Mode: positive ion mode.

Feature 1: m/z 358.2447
50.992 46
59.050 72 C3H7O+
70.065 117
72.081 74
86.097 66
89.060 999 C4H9O2+
129.102 80
133.086 733 C6H13O3+
177.113 125 C8H17O4+
300.837 68
341.217 104 C15H33O8+
Annotation: C15H36NO8+; most likely C15H32O8 as [M+NH4]+. No structure assigned. Likely class: Organooxygen compounds. Confidence 0.97. RT = 2.6 min.
Candidates for C15H32O8 [M+NH4]+, with the chance of each: COCCOCCOCCOCCOCCOCCOCCO (30%); OCCCOCCOCCOCCOCCOCCOCCO (19%); CC(O)COCCOCCOCCOCCOCCOCCO (17%); CC(CO)OCCOCCOCCOCCOCCOCCO (in silico) (3%); not listed (31%)

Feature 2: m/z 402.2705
87.044 68 C4H7O2+
89.060 999 C4H9O2+
100.081 29
133.086 766 C6H13O3+
141.889 27
177.112 253 C8H17O4+
245.853 30
385.245 164 C17H37O9+
Annotation: C17H40NO9+; most likely C17H36O9 as [M+NH4]+. No structure assigned. Confidence 0.98. RT = 2.7 min.
Candidates for C17H36O9 [M+NH4]+, with the chance of each: COCCOCCOCCOCCOCCOCCOCCOCCO (23%); OCCOCCOCCOCCCOCCOCCOCCOCCO (in silico) (6%); OCCOCCOCCCOCCOCCOCCOCCOCCO (in silico) (3%); not listed (68%)

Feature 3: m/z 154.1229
55.055 16
56.050 13
57.034 14
67.055 201 C5H7+
69.070 156 C5H9+
71.929 12
71.952 12
72.937 202
79.054 21
81.034 10
81.070 103 C6H9+
90.948 71
91.054 47 C7H7+
93.070 61 C7H9+
94.065 15
95.049 104 C6H7O+
95.086 141 C7H11+
107.074 13
107.086 58 C8H11+
108.081 56 C7H10N+
109.065 998 C7H9O+
109.101 999 C8H13+
110.068 55
110.105 59
111.117 35
112.966 12
113.964 380
119.086 192 C9H11+
120.089 13
121.089 11
131.974 127
136.112 417 C9H14N+
137.096 985 C9H13O+
138.100 67
148.977 13
154.123 980 C9H16NO+ precursor
Annotation: The ion is C9H16NO+. Confidence 0.99. RT = 2.8 min

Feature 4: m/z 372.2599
59.050 107 C3H7O+
87.045 50 C4H7O2+
89.060 999 C4H9O2+
103.075 88 C5H11O2+
133.086 467 C6H13O3+
147.101 85 C7H15O3+
177.113 55 C8H17O4+
258.955 48
339.267 44
Annotation: C16H38NO8+; most likely C16H34O8 as [M+NH4]+. No structure assigned. Likely class: Organooxygen compounds. Confidence 0.98. RT = 2.8 min.
Candidates for C16H34O8 [M+NH4]+, with the chance of each: COCCOCCOCCOCCOCCOCCOCCOC (8%); CC(O)COC(C)COCCOCCOCCOCCOCCO (in silico) (6%); OCCCOCCOCCOCCOCCOCCOCCCO (4%); not listed (82%)

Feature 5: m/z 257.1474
74.097 35
125.991 20
139.073 419 C6H12NaO2+
140.068 999 C5H11NNaO2+
151.073 91 C7H12NaO2+
257.148 69 C10H22N2NaO4+ precursor
Annotation: The ion is C10H22N2NaO4+. Likely class: Carboxylic acids and derivatives. Confidence 0.97. RT = 2.8 min

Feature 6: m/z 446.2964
54.007 27
70.066 40
86.096 37
89.060 999 C4H9O2+
133.086 694 C6H13O3+
177.112 194 C8H17O4+
288.009 35
Annotation: C19H44NO10+; most likely C19H40O10 as [M+NH4]+. No structure assigned. Likely class: Organooxygen compounds. Confidence 0.99. RT = 2.9 min.
Candidates for C19H40O10 [M+NH4]+, with the chance of each: nonaethylene glycol monomethyl ether, COCCOCCOCCOCCOCCOCCOCCOCCOCCO (30%); OCCOCCOCCCOCCOCCOCCOCCOCCOCCO (in silico) (3%); not listed (67%)

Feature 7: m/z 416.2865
59.050 162 C3H7O+
86.097 37
87.044 42 C4H7O2+
89.060 999 C4H9O2+
103.075 144 C5H11O2+
131.071 22
133.086 609 C6H13O3+
147.102 86 C7H15O3+
177.113 120 C8H17O4+
191.128 56 C9H19O4+
221.138 31
293.830 25
368.225 27
Annotation: C18H42NO9+; most likely C18H38O9 as [M+NH4]+. No structure assigned. Likely class: Organooxygen compounds. Confidence 0.99. RT = 2.9 min.
Candidates for C18H38O9 [M+NH4]+, with the chance of each: CC(O)COC(C)COCCOCCOCCOCCOCCOCCO (in silico) (13%); COCCOCCOCCOCCOCCOCCOCCOCCCO (5%); COCCOCCOCCOCCOCCOCCOCCOCCOC (5%); CC(CO)OCC(C)OCCOCCOCCOCCOCCOCCO (in silico) (3%); not listed (74%)

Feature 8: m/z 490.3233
70.066 42
86.097 31
87.044 115 C4H7O2+
89.060 999 C4H9O2+
91.075 19
131.071 20
133.086 531 C6H13O3+
177.113 174 C8H17O4+
196.763 19
196.904 19
237.887 21
303.181 21
Annotation: C21H48NO11+; most likely C21H44O11 as [M+NH4]+. No structure assigned. Likely class: Organooxygen compounds. Confidence 0.99. RT = 2.9 min.
Candidates for C21H44O11 [M+NH4]+, with the chance of each: COCCOCCOCCOCCOCCOCCOCCOCCOCCOCCO (30%); OCCOCCOCCOCCOCCCOCCOCCOCCOCCOCCO (in silico) (3%); CC(O)COCCOCCOCCOCCOCCOCCOCCOCCOCCO (3%); not listed (64%)

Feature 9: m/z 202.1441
57.070 707 C4H9+
72.081 999 C4H10N+
73.084 15
85.065 90 C5H9O+
112.112 29
118.086 839 C5H12NO2+
119.090 14
129.139 67
192.911 15
Annotation: C10H20NO3+; most likely C10H19NO3 as [M+H]+. No structure assigned. Likely class: Carboxylic acids and derivatives. Confidence 0.99. RT = 3.0 min.
Candidates for C10H19NO3 [M+H]+, with the chance of each: 3-methyl-2-(2-methylbutanoylamino)butanoic acid, CCC(C)C(=O)NC(C(=O)O)C(C)C (in silico) (7%); CC(C)CC(=O)NC(C(=O)O)C(C)C (4%); not listed (89%)

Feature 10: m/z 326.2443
160.865 16
207.150 87 C12H19N2O+
224.177 117 C12H22N3O+
225.160 36 C12H21N2O2+
242.187 93 C12H24N3O2+
308.233 209 C17H30N3O2+
309.241 18
313.961 17
326.244 999 C17H32N3O3+ precursor
Annotation: C17H32N3O3+; most likely C17H31N3O3 as [M+H]+. No structure assigned. Confidence 0.73. RT = 3.0 min

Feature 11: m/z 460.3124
59.050 93 C3H7O+
70.065 39
87.044 87 C4H7O2+
89.060 999 C4H9O2+
101.060 24
102.091 241
103.075 44 C5H11O2+
123.117 33
129.102 33
131.071 23
133.086 585 C6H13O3+
139.916 26
147.102 112 C7H15O3+
177.113 154 C8H17O4+
191.128 45 C9H19O4+
231.099 22
418.818 23
Annotation: The ion is C20H46NO10+. Likely class: Organooxygen compounds. Confidence 1.00. RT = 3.1 min

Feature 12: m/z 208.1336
69.956 7
84.960 147
102.971 11
124.112 39 C8H14N+
125.986 26
126.092 15 C7H12NO+
129.015 7
143.997 40
148.113 10
149.060 36 C9H9O2+
150.092 34 C9H12NO+
151.099 17
164.107 15 C10H14NO+
166.123 154 C10H16NO+
178.087 234 C10H12NO2+
179.090 9
184.969 25
185.928 13
190.123 122 C12H16NO+
191.126 9
192.102 289 C11H14NO2+
193.110 201 C11H15NO2+•
194.114 8
203.939 38
206.118 88
208.134 999 C12H18NO2+ precursor
Annotation: The ion is C12H18NO2+. Confidence 0.99. RT = 3.1 min

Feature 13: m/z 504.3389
52.052 21
59.050 119 C3H7O+
70.066 69
84.081 55
86.097 63
87.045 35
89.060 999 C4H9O2+
102.092 32
110.072 30
133.086 595 C6H13O3+
147.102 34
177.113 118 C8H17O4+
191.128 36
229.261 28
297.777 30
334.725 32
466.765 35
499.766 32
Annotation: C22H50NO11+; most likely C22H46O11 as [M+NH4]+. No structure assigned. Likely class: Organooxygen compounds. Confidence 0.97. RT = 3.2 min.
Candidates for C22H46O11 [M+NH4]+, with the chance of each: CC(O)COC(C)COCCOCCOCCOCCOCCOCCOCCOCCO (in silico) (8%); COCCOCCOCCOCCOCCOCCOCCOCCOCCOCCOC (8%); COCCOCCOCCOCCOCCOCCOCCOCCOCCOCCCO (3%); not listed (81%)

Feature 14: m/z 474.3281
59.050 233 C3H7O+
60.053 22
70.065 36
84.082 32
87.044 46 C4H7O2+
89.060 999 C4H9O2+
93.909 25
101.060 43 C5H9O2+
103.076 165 C5H11O2+
133.086 519 C6H13O3+
142.885 27
147.101 200 C7H15O3+
159.065 45 C7H11O4+
161.194 25
177.113 109 C8H17O4+
191.128 49 C9H19O4+
216.123 48 C10H18NO4+
235.155 26
253.164 30
314.329 34
360.312 28
405.674 28
409.467 27
Annotation: C21H48NO10+; most likely C21H44O10 as [M+NH4]+. No structure assigned. Likely class: Organooxygen compounds. Confidence 0.98. RT = 3.3 min.
Candidates for C21H44O10 [M+NH4]+, with the chance of each: CCOCCOCCOCCOCCOCCOCCOCCOCCOCCOC (12%); not listed (88%)

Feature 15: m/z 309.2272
50.011 28
57.034 44 C3H5O+
59.050 999 C3H7O+
70.913 34
117.091 224 C6H13O2+
306.310 41
Annotation: C15H33O6+; most likely C15H32O6 as [M+H]+. No structure assigned. Likely class: Organooxygen compounds. Confidence 1.00. RT = 3.4 min.
Candidates for C15H32O6 [M+H]+, with the chance of each: PPG (5), CC(O)COC(C)COC(C)COC(C)COC(C)CO (28%); CC(O)COCC(C)OC(C)COCC(C)OC(C)CO (8%); CC(O)COC(C)COCC(C)OCC(C)OCC(C)O (4%); OCCCOCCCOCCCOCCCOCCCO (3%); not listed (57%)

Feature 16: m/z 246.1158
53.987 28
55.055 42 C4H7+
58.996 156 C2H3S+
69.070 70 C5H9+
76.022 122 C2H6NS+
86.006 32
86.060 197 C4H8NO+
86.097 30
86.990 193 C3H3OS+
91.909 39
97.101 70 C7H13+
100.112 78 C6H14N+
105.001 182 C3H5O2S+
107.086 70 C8H11+
114.128 43 C7H16N+
124.087 51
124.112 260 C8H14N+
125.096 158 C8H13O+
142.123 886 C8H16NO+
154.123 999 C9H16NO+
157.069 33
172.043 62 C7H10NO2S+
173.027 303 C7H9O3S+
182.101 139 C10H16NS+
183.084 33
183.102 34
200.110 251 C10H18NOS+
201.094 53 C10H17O2S+
218.121 316 C10H20NO2S+
228.106 801 C11H18NO2S+
229.090 145 C11H17O3S+
246.116 962 C11H20NO3S+ precursor
Annotation: The ion is C11H20NO3S+. Confidence 0.98. RT = 3.8 min

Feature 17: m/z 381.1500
53.983 48
79.055 60 C6H7+
137.096 687 C9H13O+
197.118 334 C11H17O3+
261.110 739 C13H18NaO4+
317.661 63
321.130 999 C15H22NaO6+
381.151 504 C17H26NaO8+ precursor
Annotation: C17H26NaO8+; most likely C17H26O8 as [M+Na]+. No structure assigned. Likely class: Carboxylic acids and derivatives. Confidence 0.99. RT = 4.0 min.
Candidates for C17H26O8 [M+Na]+, with the chance of each: CCC(=O)C(OC(C)=O)C1OC(C)C(C)C(OC(C)=O)C1OC(C)=O (7%); CCC1CC(COC(C)=O)C(OC(C)=O)C(OC(C)=O)C1OC(C)=O (6%); not listed (87%)

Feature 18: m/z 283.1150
79.054 28 C6H7+
81.070 596 C6H9+
81.894 18
84.960 20
86.869 19
141.091 85 C8H13O2+
153.962 21
157.812 20
162.128 36
201.112 76 C10H17O4+
223.095 347 C10H16NaO4+
231.900 45
236.878 29
237.909 25
283.115 999 C12H20NaO6+ precursor
Annotation: C12H20NaO6+; most likely C12H20O6 as [M+Na]+. No structure assigned. Likely class: Carboxylic acids and derivatives. Confidence 0.98. RT = 4.1 min.
Candidates for C12H20O6 [M+Na]+, with the chance of each: 2,2-bis(acetyloxymethyl)butyl acetate, CCC(COC(C)=O)(COC(C)=O)COC(C)=O (12%); 4,6-diacetyloxyhexyl acetate, CC(=O)OCCCC(CCOC(C)=O)OC(C)=O (11%); 4,5-diacetyloxyhexyl acetate, CC(=O)OCCCC(OC(C)=O)C(C)OC(C)=O (3%); not listed (74%)

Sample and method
Source: Mus musculus
Instrument: Q Exactive
Preparation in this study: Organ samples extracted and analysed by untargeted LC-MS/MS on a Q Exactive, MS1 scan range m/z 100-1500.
Sample: sex: female; material: brain
Study: ABX 3D Mouse Plates 22-28
Tags: 3DMouse
Repository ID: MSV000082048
